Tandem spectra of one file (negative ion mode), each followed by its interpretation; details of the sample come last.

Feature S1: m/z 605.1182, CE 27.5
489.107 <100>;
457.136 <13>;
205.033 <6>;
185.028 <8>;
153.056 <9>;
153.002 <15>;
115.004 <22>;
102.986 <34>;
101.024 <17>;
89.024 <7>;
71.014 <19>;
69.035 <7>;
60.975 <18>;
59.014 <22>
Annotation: Level 4: C24H30O16S | [M-H]-.
Peaks:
  m/z 489.107 C20H25O12S-
  m/z 457.136 C20H25O12-
  m/z 205.033 C11H9O2S-
  m/z 185.028 C8H9O3S-
  m/z 153.056 C8H9O3-
  m/z 153.002 C7H5O2S-
  m/z 115.004 C4H3O4-
  m/z 102.986 C3H3O2S-
  m/z 101.024 C4H5O3-
  m/z 89.024 C3H5O3-
  m/z 71.014 C3H3O2-
  m/z 69.035 C4H5O-
  m/z 60.975 CHOS-
  m/z 59.014 C2H3O2-

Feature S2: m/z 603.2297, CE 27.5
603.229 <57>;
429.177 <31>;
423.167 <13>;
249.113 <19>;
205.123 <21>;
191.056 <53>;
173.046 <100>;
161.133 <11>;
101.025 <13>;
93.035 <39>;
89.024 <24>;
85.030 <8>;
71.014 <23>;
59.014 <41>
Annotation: Ion formula C27H39O15-; adduct and structure open. Estimated probability 0.99.
Peaks:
  m/z 603.229 C27H39O15- precursor
  m/z 429.177 C20H29O10-
  m/z 423.167 C21H27O9-
  m/z 249.113 C14H17O4-
  m/z 205.123 C13H17O2-
  m/z 191.056 C7H11O6-
  m/z 173.046 C7H9O5-
  m/z 161.133 C12H17-
  m/z 101.025 C4H5O3-
  m/z 93.035 C6H5O-
  m/z 89.024 C3H5O3-
  m/z 85.030 C4H5O2-
  m/z 71.014 C3H3O2-
  m/z 59.014 C2H3O2-

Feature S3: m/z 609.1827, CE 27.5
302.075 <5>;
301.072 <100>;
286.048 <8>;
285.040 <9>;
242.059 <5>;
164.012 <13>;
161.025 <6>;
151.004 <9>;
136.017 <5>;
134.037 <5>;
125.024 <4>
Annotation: Level 2: Hesperidin | C28H34O15 | [M-H]- | COc1ccc(C2CC(=O)c3c(O)cc(OC4OC(COC5OC(C)C(O)C(O)C5O)C(O)C(O)C4O)cc3O2)cc1O Ambiguous: Neohesperidin (COc1ccc(C2CC(=O)c3c(O)cc(OC4OC(CO)C(O)C(O)C4OC4OC(C)C(O)C(O)C4O)cc3O2)cc1O) fits too. Compound class: Phenylpropanoids and polyketides / Flavonoids.
Peaks:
  m/z 301.072 C16H13O6-
  m/z 285.040 C15H9O6-
  m/z 125.024 C6H5O3-

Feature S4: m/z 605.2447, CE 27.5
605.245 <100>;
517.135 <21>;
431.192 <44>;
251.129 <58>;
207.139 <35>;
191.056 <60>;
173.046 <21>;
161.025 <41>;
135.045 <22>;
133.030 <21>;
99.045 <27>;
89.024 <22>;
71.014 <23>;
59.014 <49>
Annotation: Likely formula C27H42O15 ([M-H]-, ion C27H41O15-). Estimated probability 0.93.
Peaks:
  m/z 605.245 C27H41O15- precursor
  m/z 251.129 C14H19O4-
  m/z 207.139 C13H19O2-
  m/z 191.056 C7H11O6-
  m/z 173.046 C7H9O5-
  m/z 161.025 C9H5O3-
  m/z 135.045 C8H7O2-
  m/z 133.030 C8H5O2-
  m/z 99.045 C5H7O2-
  m/z 89.024 C3H5O3-
  m/z 71.014 C3H3O2-
  m/z 59.014 C2H3O2-

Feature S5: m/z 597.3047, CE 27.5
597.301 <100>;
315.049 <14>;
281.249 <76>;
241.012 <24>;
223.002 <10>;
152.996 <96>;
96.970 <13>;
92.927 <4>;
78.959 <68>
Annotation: LPI 18:1, C27H51O12P, [M-H]-; lysophosphatidylinositol by its class-specific fragments.
Peaks:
  m/z 597.301 C27H50O12P- precursor
  m/z 315.049 C9H16O10P-
  m/z 281.249 C18H33O2-
  m/z 241.012 C6H10O8P-
  m/z 223.002 C6H8O7P-
  m/z 152.996 C3H6O5P-
  m/z 96.970 H2O4P-
  m/z 78.959 O3P-

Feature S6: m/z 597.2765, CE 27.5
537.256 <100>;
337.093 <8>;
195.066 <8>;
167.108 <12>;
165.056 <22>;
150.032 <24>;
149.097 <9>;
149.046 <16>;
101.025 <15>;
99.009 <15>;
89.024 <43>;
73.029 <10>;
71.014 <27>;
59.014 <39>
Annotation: Likely formula C24H42O13 ([M+CH3COO]-, ion C26H45O15-). Estimated probability 0.94.
Peaks:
  m/z 537.256 C24H41O13-
  m/z 195.066 C10H11O4-
  m/z 167.108 C10H15O2-
  m/z 165.056 C9H9O3-
  m/z 150.032 C8H6O3-•
  m/z 149.097 C10H13O-
  m/z 149.046 C5H9O5-
  m/z 101.025 C4H5O3-
  m/z 99.009 C4H3O3-
  m/z 89.024 C3H5O3-
  m/z 73.029 C3H5O2-
  m/z 71.014 C3H3O2-
  m/z 59.014 C2H3O2-

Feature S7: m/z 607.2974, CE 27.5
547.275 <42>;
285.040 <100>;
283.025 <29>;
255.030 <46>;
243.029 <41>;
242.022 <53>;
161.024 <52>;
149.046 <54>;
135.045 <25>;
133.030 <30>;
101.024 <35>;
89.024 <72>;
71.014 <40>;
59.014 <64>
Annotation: Ion formula C28H47O14-; adduct and structure open. Estimated probability 0.93.
Peaks:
  m/z 547.275 C26H43O12-
  m/z 285.040 C15H9O6-
  m/z 243.029 C13H7O5-
  m/z 161.024 C9H5O3-
  m/z 149.046 C5H9O5-
  m/z 135.045 C8H7O2-
  m/z 133.030 C8H5O2-
  m/z 101.024 C4H5O3-
  m/z 89.024 C3H5O3-
  m/z 71.014 C3H3O2-
  m/z 59.014 C2H3O2-

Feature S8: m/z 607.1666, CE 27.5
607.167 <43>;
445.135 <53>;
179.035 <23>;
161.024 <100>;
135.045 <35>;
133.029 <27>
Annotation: Ion formula C28H31O15-; adduct and structure open. Estimated probability 1.00.
Peaks:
  m/z 607.167 C28H31O15- precursor
  m/z 445.135 C19H25O12-
  m/z 179.035 C9H7O4-
  m/z 161.024 C9H5O3-
  m/z 135.045 C8H7O2-
  m/z 133.029 C8H5O2-

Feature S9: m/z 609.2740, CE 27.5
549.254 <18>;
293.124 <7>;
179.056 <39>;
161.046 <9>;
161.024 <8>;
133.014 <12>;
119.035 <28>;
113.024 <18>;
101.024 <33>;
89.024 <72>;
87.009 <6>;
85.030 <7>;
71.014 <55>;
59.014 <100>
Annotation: Ion formula C27H45O15-; adduct and structure open. Estimated probability 0.95.
Peaks:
  m/z 293.124 C12H21O8-
  m/z 179.056 C6H11O6-
  m/z 161.046 C6H9O5-
  m/z 161.024 C9H5O3-
  m/z 133.014 C4H5O5-
  m/z 119.035 C4H7O4-
  m/z 113.024 C5H5O3-
  m/z 101.024 C4H5O3-
  m/z 89.024 C3H5O3-
  m/z 87.009 C3H3O3-
  m/z 85.030 C4H5O2-
  m/z 71.014 C3H3O2-
  m/z 59.014 C2H3O2-

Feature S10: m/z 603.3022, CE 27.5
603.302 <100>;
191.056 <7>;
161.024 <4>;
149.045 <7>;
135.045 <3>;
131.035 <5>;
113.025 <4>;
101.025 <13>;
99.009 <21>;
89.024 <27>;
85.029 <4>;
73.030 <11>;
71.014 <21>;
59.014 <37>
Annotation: Ion formula C29H47O13-; adduct and structure open. Estimated probability 0.99.
Peaks:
  m/z 603.302 C29H47O13- precursor
  m/z 191.056 C7H11O6-
  m/z 161.024 C9H5O3-
  m/z 149.045 C5H9O5-
  m/z 135.045 C8H7O2-
  m/z 131.035 C5H7O4-
  m/z 113.025 C5H5O3-
  m/z 101.025 C4H5O3-
  m/z 99.009 C4H3O3-
  m/z 89.024 C3H5O3-
  m/z 85.029 C4H5O2-
  m/z 73.030 C3H5O2-
  m/z 71.014 C3H3O2-
  m/z 59.014 C2H3O2-

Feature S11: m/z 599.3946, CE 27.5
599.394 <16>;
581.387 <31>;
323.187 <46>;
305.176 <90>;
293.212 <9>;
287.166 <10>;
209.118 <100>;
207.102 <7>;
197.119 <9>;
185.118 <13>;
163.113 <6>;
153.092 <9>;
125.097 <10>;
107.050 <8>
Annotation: Best ion formula, uncertain: C36H55O7-. Estimated probability 0.69.
Peaks:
  m/z 599.394 C36H55O7- precursor
  m/z 581.387 C36H53O6-
  m/z 323.187 C18H27O5-
  m/z 305.176 C18H25O4-
  m/z 293.212 C18H29O3-
  m/z 287.166 C18H23O3-
  m/z 209.118 C12H17O3-
  m/z 207.102 C12H15O3-
  m/z 197.119 C11H17O3-
  m/z 185.118 C10H17O3-
  m/z 163.113 C11H15O-
  m/z 153.092 C9H13O2-
  m/z 125.097 C8H13O-
  m/z 107.050 C7H7O-

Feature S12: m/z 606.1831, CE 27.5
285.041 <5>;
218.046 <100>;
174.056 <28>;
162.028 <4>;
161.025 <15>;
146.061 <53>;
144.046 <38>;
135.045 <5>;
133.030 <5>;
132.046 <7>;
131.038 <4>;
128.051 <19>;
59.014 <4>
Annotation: C28H32NO14- fits the precursor and fragments; [M-H]- of C28H33NO14. Structure not assigned.
Peaks:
  m/z 285.041 C15H9O6-
  m/z 218.046 C11H8NO4-
  m/z 174.056 C10H8NO2-
  m/z 161.025 C9H5O3-
  m/z 146.061 C9H8NO-
  m/z 144.046 C9H6NO-
  m/z 135.045 C8H7O2-
  m/z 133.030 C8H5O2-
  m/z 132.046 C8H6NO-
  m/z 128.051 C9H6N-
  m/z 59.014 C2H3O2-

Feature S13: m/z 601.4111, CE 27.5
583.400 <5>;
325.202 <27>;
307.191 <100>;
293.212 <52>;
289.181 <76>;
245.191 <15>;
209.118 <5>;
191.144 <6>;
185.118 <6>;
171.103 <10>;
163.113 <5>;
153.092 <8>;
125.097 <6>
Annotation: Ion formula C36H57O7-; adduct and structure open. Estimated probability 0.96.
Peaks:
  m/z 583.400 C36H55O6-
  m/z 325.202 C18H29O5-
  m/z 307.191 C18H27O4-
  m/z 293.212 C18H29O3-
  m/z 289.181 C18H25O3-
  m/z 245.191 C17H25O-
  m/z 191.144 C13H19O-
  m/z 185.118 C10H17O3-
  m/z 171.103 C9H15O3-
  m/z 163.113 C11H15O-
  m/z 153.092 C9H13O2-
  m/z 125.097 C8H13O-

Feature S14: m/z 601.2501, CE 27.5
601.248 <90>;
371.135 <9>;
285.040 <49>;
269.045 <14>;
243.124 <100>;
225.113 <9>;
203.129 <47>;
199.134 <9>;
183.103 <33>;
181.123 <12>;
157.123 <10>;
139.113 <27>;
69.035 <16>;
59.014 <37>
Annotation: Best ion formula, uncertain: C28H41O14-. Estimated probability 0.90.
Peaks:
  m/z 601.248 C28H41O14- precursor
  m/z 371.135 C17H23O9-
  m/z 285.040 C15H9O6-
  m/z 269.045 C15H9O5-
  m/z 243.124 C12H19O5-
  m/z 225.113 C12H17O4-
  m/z 203.129 C10H19O4-
  m/z 199.134 C11H19O3-
  m/z 183.103 C10H15O3-
  m/z 181.123 C11H17O2-
  m/z 157.123 C9H17O2-
  m/z 139.113 C9H15O-
  m/z 69.035 C4H5O-
  m/z 59.014 C2H3O2-

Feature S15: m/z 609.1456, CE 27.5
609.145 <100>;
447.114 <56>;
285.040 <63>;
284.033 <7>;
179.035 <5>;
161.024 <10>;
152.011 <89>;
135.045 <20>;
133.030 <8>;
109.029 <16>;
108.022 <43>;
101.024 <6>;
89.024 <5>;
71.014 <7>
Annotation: Likely formula C27H30O16 ([M-H]-, ion C27H29O16-). Estimated probability 0.76.
Peaks:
  m/z 609.145 C27H29O16- precursor
  m/z 447.114 C18H23O13-
  m/z 285.040 C15H9O6-
  m/z 179.035 C9H7O4-
  m/z 161.024 C9H5O3-
  m/z 152.011 C7H4O4-•
  m/z 135.045 C8H7O2-
  m/z 133.030 C8H5O2-
  m/z 109.029 C6H5O2-
  m/z 108.022 C6H4O2-•
  m/z 101.024 C4H5O3-
  m/z 89.024 C3H5O3-
  m/z 71.014 C3H3O2-

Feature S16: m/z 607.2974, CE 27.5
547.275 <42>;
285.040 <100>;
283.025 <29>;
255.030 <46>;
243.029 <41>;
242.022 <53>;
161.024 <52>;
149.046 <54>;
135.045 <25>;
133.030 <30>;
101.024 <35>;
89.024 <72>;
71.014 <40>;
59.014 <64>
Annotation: Ion formula C28H47O14-; adduct and structure open. Estimated probability 0.93.
Peaks:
  m/z 547.275 C26H43O12-
  m/z 285.040 C15H9O6-
  m/z 243.029 C13H7O5-
  m/z 161.024 C9H5O3-
  m/z 149.046 C5H9O5-
  m/z 135.045 C8H7O2-
  m/z 133.030 C8H5O2-
  m/z 101.024 C4H5O3-
  m/z 89.024 C3H5O3-
  m/z 71.014 C3H3O2-
  m/z 59.014 C2H3O2-

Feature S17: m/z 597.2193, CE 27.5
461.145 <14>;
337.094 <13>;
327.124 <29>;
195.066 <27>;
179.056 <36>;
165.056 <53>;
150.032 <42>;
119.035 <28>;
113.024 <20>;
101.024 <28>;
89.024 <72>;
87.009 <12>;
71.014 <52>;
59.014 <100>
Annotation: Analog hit: Tanegoside (Not validated) | COc1cc(C2OCC(C(OC3OC(CO)C(O)C(O)C3O)c3ccc(O)c(OC)c3)C2CO)ccc1O | [M+HCOO]- | delta +14.0157 | +CH2. Likely C27H36O12, observed as [M+HCOO]-. The link is tentative.
Peaks:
  m/z 179.056 C6H11O6-
  m/z 165.056 C9H9O3-
  m/z 150.032 C8H6O3-•
  m/z 119.035 C4H7O4-
  m/z 113.024 C5H5O3-
  m/z 101.024 C4H5O3-
  m/z 89.024 C3H5O3-
  m/z 87.009 C3H3O3-
  m/z 71.014 C3H3O2-
  m/z 59.014 C2H3O2-

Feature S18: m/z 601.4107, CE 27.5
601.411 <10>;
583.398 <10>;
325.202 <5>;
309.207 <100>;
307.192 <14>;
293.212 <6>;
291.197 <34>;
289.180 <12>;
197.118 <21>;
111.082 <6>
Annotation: Ion formula C36H57O7-; adduct and structure open. Estimated probability 0.94.
Peaks:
  m/z 601.411 C36H57O7- precursor
  m/z 325.202 C18H29O5-
  m/z 309.207 C18H29O4-
  m/z 307.192 C18H27O4-
  m/z 293.212 C18H29O3-
  m/z 291.197 C18H27O3-
  m/z 197.118 C11H17O3-
  m/z 111.082 C7H11O-

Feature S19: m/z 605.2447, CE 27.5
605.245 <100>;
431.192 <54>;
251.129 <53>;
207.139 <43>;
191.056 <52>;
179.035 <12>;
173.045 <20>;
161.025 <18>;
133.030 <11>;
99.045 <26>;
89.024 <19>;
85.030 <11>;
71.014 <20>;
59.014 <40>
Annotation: Ion formula C27H41O15-; adduct and structure open. Estimated probability 0.96.
Peaks:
  m/z 605.245 C27H41O15- precursor
  m/z 431.192 C20H31O10-
  m/z 251.129 C14H19O4-
  m/z 207.139 C13H19O2-
  m/z 191.056 C7H11O6-
  m/z 179.035 C9H7O4-
  m/z 173.045 C7H9O5-
  m/z 161.025 C9H5O3-
  m/z 133.030 C8H5O2-
  m/z 99.045 C5H7O2-
  m/z 89.024 C3H5O3-
  m/z 85.030 C4H5O2-
  m/z 71.014 C3H3O2-
  m/z 59.014 C2H3O2-

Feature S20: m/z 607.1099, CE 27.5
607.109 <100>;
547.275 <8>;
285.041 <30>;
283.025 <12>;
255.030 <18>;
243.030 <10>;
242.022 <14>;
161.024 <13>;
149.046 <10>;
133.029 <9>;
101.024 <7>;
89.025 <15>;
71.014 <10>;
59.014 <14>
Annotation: Likely formula C30H24O14 ([M-H]-, ion C30H23O14-). Estimated probability 0.97.
Peaks:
  m/z 607.109 C30H23O14- precursor
  m/z 285.041 C15H9O6-
  m/z 243.030 C13H7O5-
  m/z 161.024 C9H5O3-
  m/z 149.046 C5H9O5-
  m/z 133.029 C8H5O2-
  m/z 101.024 C4H5O3-
  m/z 89.025 C3H5O3-
  m/z 71.014 C3H3O2-
  m/z 59.014 C2H3O2-

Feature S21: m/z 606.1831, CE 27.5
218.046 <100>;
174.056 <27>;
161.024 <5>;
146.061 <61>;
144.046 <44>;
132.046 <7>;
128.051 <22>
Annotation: Ion C28H32NO14-; neutral C28H33NO14, RDBE 13; structure open.
Peaks:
  m/z 218.046 C11H8NO4-
  m/z 174.056 C10H8NO2-
  m/z 161.024 C9H5O3-
  m/z 146.061 C9H8NO-
  m/z 144.046 C9H6NO-
  m/z 132.046 C8H6NO-
  m/z 128.051 C9H6N-

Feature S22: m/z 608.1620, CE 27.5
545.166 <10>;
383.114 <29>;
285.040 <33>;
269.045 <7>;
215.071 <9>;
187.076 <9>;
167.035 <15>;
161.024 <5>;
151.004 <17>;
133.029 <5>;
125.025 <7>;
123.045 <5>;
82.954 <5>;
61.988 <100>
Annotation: Level 4: C27H30NO15-.
Peaks:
  m/z 383.114 C21H19O7-
  m/z 285.040 C15H9O6-
  m/z 269.045 C15H9O5-
  m/z 215.071 C13H11O3-
  m/z 187.076 C12H11O2-
  m/z 167.035 C8H7O4-
  m/z 161.024 C9H5O3-
  m/z 133.029 C8H5O2-
  m/z 125.025 C6H5O3-
  m/z 123.045 C7H7O2-

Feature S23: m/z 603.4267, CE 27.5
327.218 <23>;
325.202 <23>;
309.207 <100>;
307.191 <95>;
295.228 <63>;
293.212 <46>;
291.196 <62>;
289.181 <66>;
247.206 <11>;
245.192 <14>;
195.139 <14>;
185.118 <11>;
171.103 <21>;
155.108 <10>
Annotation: Likely formula C36H60O7 ([M-H]-, ion C36H59O7-). Estimated probability 0.76.
Peaks:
  m/z 327.218 C18H31O5-
  m/z 325.202 C18H29O5-
  m/z 309.207 C18H29O4-
  m/z 307.191 C18H27O4-
  m/z 295.228 C18H31O3-
  m/z 293.212 C18H29O3-
  m/z 291.196 C18H27O3-
  m/z 289.181 C18H25O3-
  m/z 245.192 C17H25O-
  m/z 195.139 C12H19O2-
  m/z 185.118 C10H17O3-
  m/z 171.103 C9H15O3-
  m/z 155.108 C9H15O2-

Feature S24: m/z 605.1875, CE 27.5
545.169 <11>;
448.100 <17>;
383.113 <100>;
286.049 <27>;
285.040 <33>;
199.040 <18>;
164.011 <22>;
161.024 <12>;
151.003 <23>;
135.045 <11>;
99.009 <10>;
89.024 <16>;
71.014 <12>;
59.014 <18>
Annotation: Ion formula C29H33O14-; adduct and structure open. Estimated probability 0.93.
Peaks:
  m/z 545.169 C27H29O12-
  m/z 383.113 C21H19O7-
  m/z 286.049 C15H10O6-•
  m/z 285.040 C15H9O6-
  m/z 199.040 C12H7O3-
  m/z 161.024 C9H5O3-
  m/z 135.045 C8H7O2-
  m/z 99.009 C4H3O3-
  m/z 89.024 C3H5O3-
  m/z 71.014 C3H3O2-
  m/z 59.014 C2H3O2-

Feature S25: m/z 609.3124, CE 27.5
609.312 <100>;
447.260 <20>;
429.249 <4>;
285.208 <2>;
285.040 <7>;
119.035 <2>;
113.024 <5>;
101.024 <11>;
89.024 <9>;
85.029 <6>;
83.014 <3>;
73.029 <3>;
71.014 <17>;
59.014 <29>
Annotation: Ion formula C28H49O14-; adduct and structure open. Estimated probability 0.96.
Peaks:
  m/z 609.312 C28H49O14- precursor
  m/z 447.260 C22H39O9-
  m/z 285.208 C16H29O4-
  m/z 285.040 C15H9O6-
  m/z 119.035 C4H7O4-
  m/z 113.024 C5H5O3-
  m/z 101.024 C4H5O3-
  m/z 89.024 C3H5O3-
  m/z 85.029 C4H5O2-
  m/z 83.014 C4H3O2-
  m/z 73.029 C3H5O2-
  m/z 71.014 C3H3O2-
  m/z 59.014 C2H3O2-

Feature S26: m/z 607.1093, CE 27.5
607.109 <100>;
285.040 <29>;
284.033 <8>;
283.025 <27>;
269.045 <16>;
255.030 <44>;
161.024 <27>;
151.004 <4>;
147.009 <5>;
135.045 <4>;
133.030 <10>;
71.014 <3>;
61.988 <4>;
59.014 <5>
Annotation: Likely formula C30H24O14 ([M-H]-, ion C30H23O14-). Estimated probability 0.98.
Peaks:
  m/z 607.109 C30H23O14- precursor
  m/z 285.040 C15H9O6-
  m/z 284.033 C15H8O6-•
  m/z 269.045 C15H9O5-
  m/z 161.024 C9H5O3-
  m/z 135.045 C8H7O2-
  m/z 133.030 C8H5O2-
  m/z 71.014 C3H3O2-
  m/z 59.014 C2H3O2-

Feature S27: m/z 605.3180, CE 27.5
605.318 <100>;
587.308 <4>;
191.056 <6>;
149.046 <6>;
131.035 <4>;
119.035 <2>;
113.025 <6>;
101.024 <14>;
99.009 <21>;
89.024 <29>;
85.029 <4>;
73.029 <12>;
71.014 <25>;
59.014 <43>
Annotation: Best ion formula, uncertain: C29H49O13-. Estimated probability 0.76.
Peaks:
  m/z 605.318 C29H49O13- precursor
  m/z 587.308 C29H47O12-
  m/z 191.056 C7H11O6-
  m/z 149.046 C5H9O5-
  m/z 131.035 C5H7O4-
  m/z 119.035 C4H7O4-
  m/z 113.025 C5H5O3-
  m/z 101.024 C4H5O3-
  m/z 99.009 C4H3O3-
  m/z 89.024 C3H5O3-
  m/z 85.029 C4H5O2-
  m/z 73.029 C3H5O2-
  m/z 71.014 C3H3O2-
  m/z 59.014 C2H3O2-

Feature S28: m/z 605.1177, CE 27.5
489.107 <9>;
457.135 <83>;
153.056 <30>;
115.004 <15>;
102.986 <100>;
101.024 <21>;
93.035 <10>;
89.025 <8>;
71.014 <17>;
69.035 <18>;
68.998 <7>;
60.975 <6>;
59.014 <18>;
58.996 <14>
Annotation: Formula only (level 4): C24H30O16S, [M-H]-.
Peaks:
  m/z 457.135 C20H25O12-
  m/z 153.056 C8H9O3-
  m/z 115.004 C4H3O4-
  m/z 102.986 C3H3O2S-
  m/z 101.024 C4H5O3-
  m/z 93.035 C6H5O-
  m/z 89.025 C3H5O3-
  m/z 71.014 C3H3O2-
  m/z 69.035 C4H5O-
  m/z 68.998 C3HO2-
  m/z 60.975 CHOS-
  m/z 59.014 C2H3O2-
  m/z 58.996 C2H3S-

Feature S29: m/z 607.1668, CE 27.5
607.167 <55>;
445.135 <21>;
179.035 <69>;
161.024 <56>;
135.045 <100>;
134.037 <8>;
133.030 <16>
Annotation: Ion formula C28H31O15-; adduct and structure open. Estimated probability 1.00.
Peaks:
  m/z 607.167 C28H31O15- precursor
  m/z 445.135 C19H25O12-
  m/z 179.035 C9H7O4-
  m/z 161.024 C9H5O3-
  m/z 135.045 C8H7O2-
  m/z 133.030 C8H5O2-

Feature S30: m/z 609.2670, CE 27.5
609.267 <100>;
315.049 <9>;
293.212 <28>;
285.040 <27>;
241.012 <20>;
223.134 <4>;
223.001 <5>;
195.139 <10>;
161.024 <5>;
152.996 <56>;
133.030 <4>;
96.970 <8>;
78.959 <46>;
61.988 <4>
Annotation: Ion formula C27H46O13P-; adduct and structure open. Estimated probability 1.00.
Peaks:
  m/z 609.267 C27H46O13P- precursor
  m/z 315.049 C9H16O10P-
  m/z 293.212 C18H29O3-
  m/z 285.040 C15H9O6-
  m/z 241.012 C6H10O8P-
  m/z 223.134 C13H19O3-
  m/z 223.001 C6H8O7P-
  m/z 195.139 C12H19O2-
  m/z 161.024 C9H5O3-
  m/z 152.996 C3H6O5P-
  m/z 133.030 C8H5O2-
  m/z 96.970 H2O4P-
  m/z 78.959 O3P-

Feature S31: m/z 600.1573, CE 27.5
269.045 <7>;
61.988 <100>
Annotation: Unknown.

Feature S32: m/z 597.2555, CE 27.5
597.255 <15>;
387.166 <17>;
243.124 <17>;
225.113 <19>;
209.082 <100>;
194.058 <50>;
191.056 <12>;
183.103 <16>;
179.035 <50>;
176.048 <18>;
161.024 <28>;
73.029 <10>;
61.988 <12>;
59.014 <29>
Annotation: Best ion formula, uncertain: C29H41O13-. Estimated probability 0.85.
Peaks:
  m/z 597.255 C29H41O13- precursor
  m/z 387.166 C18H27O9-
  m/z 243.124 C12H19O5-
  m/z 225.113 C12H17O4-
  m/z 209.082 C11H13O4-
  m/z 194.058 C10H10O4-•
  m/z 191.056 C7H11O6-
  m/z 183.103 C10H15O3-
  m/z 179.035 C9H7O4-
  m/z 176.048 C10H8O3-•
  m/z 161.024 C9H5O3-
  m/z 73.029 C3H5O2-
  m/z 59.014 C2H3O2-

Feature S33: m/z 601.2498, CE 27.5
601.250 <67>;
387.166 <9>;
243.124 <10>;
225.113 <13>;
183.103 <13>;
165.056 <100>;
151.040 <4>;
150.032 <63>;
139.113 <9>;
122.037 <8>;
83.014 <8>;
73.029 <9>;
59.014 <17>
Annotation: Formula C28H42O14 ([M-H]-), rings plus double bonds: 8. No structure assigned.
Peaks:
  m/z 601.250 C28H41O14- precursor
  m/z 387.166 C18H27O9-
  m/z 243.124 C12H19O5-
  m/z 225.113 C12H17O4-
  m/z 183.103 C10H15O3-
  m/z 165.056 C9H9O3-
  m/z 151.040 C8H7O3-
  m/z 150.032 C8H6O3-•
  m/z 139.113 C9H15O-
  m/z 83.014 C4H3O2-
  m/z 73.029 C3H5O2-
  m/z 59.014 C2H3O2-
